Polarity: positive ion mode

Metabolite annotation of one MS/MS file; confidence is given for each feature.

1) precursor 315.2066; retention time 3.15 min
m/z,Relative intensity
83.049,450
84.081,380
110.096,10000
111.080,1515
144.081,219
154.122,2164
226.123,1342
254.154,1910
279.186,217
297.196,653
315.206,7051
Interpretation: Ion C19H27N2O2+, likely [M+H]+ of C19H26N2O2; structure open.

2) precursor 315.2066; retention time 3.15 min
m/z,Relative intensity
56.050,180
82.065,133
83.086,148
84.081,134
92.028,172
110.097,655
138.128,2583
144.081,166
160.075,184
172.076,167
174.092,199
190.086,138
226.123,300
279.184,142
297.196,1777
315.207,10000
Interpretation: Ion C19H27N2O2+, likely [M+H]+ of C19H26N2O2; structure open. Class: Indoles and derivatives.
Structure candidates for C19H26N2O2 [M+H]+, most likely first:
  CCC1CN2CCC1CC2C12Nc3ccccc3C1(O)CCO2 (24%)
  Dihydroquinamine, CC1CC2CCC1CC2(N)C12Nc3ccccc3C1(O)CCO2 (5%)
  other (71%)

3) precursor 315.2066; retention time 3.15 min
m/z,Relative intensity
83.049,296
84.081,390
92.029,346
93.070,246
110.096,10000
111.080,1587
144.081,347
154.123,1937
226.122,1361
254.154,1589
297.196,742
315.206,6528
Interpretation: Ion C19H27N2O2+, likely [M+H]+ of C19H26N2O2; structure open.

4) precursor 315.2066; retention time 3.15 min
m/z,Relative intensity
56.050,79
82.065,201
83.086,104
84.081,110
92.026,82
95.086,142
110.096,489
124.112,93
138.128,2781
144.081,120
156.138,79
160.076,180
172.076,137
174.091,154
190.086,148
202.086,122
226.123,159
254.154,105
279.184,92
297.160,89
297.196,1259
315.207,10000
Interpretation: Ion C19H27N2O2+, likely [M+H]+ of C19H26N2O2; structure open. Class: Indoles and derivatives.
Structure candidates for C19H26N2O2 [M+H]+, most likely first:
  CCC1CN2CCC1CC2C12Nc3ccccc3C1(O)CCO2 (24%)
  Dihydroquinamine, CC1CC2CCC1CC2(N)C12Nc3ccccc3C1(O)CCO2 (5%)
  other (71%)

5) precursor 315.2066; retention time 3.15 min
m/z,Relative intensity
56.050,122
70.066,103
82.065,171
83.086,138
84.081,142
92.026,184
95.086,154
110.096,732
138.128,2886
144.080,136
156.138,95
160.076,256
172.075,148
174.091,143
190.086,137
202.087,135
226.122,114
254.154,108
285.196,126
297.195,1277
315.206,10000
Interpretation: Ion C19H27N2O2+, likely [M+H]+ of C19H26N2O2; structure open. Class: Indoles and derivatives.
Structure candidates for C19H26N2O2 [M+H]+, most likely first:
  CCC1CN2CCC1CC2C12Nc3ccccc3C1(O)CCO2 (24%)
  Dihydroquinamine, CC1CC2CCC1CC2(N)C12Nc3ccccc3C1(O)CCO2 (5%)
  other (71%)

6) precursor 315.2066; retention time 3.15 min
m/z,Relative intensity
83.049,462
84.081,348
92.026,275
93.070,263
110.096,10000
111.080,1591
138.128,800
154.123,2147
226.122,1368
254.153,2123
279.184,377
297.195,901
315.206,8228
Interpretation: Ion C19H27N2O2+, likely [M+H]+ of C19H26N2O2; structure open.

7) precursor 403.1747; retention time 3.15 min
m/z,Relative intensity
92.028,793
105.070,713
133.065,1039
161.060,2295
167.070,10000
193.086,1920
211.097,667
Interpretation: The ion is C22H27O7+.

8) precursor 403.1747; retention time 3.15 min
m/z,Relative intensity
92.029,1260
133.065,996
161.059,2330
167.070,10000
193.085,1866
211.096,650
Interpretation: The ion is C22H27O7+.
Structure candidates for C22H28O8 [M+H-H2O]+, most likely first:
  COc1cc(CC(CO)Oc2c(OC)cc(C=CCO)cc2OC)cc(OC)c1O (19%)
  other (81%)

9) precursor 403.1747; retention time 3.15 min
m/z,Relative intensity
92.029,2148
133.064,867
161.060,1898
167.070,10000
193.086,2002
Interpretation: The ion is C22H27O7+.
Structure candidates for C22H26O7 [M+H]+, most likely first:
  COc1ccc(CC2COC(=O)C2Cc2cc(OC)c(O)c(OC)c2)cc1OC (5%)
  COc1cc(C=CCOCC=Cc2cc(OC)c(O)c(OC)c2)cc(OC)c1O (5%)
  other (90%)

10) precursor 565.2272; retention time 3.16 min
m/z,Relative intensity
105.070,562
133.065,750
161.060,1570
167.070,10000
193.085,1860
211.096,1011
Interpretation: The ion is C28H37O12+.

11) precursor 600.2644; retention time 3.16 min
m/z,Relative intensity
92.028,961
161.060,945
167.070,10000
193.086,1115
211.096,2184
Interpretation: Ion C28H42NO13+, likely [M+NH4]+ of C28H38O13; structure open.
Structure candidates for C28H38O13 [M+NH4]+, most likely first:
  COc1cc(C=CCO)cc(OC)c1OC(CO)Cc1cc(OC)c(OC2OC(CO)C(O)C(O)C2O)c(OC)c1 (in silico) (7%)
  COc1cc(CC(COC2OC(CO)C(O)C(O)C2O)Oc2c(OC)cc(C=CCO)cc2OC)cc(OC)c1O (in silico) (4%)
  other (89%)

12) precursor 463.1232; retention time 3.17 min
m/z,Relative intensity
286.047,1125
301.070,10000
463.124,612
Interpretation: The ion is C22H23O11+. Class: Flavonoids.
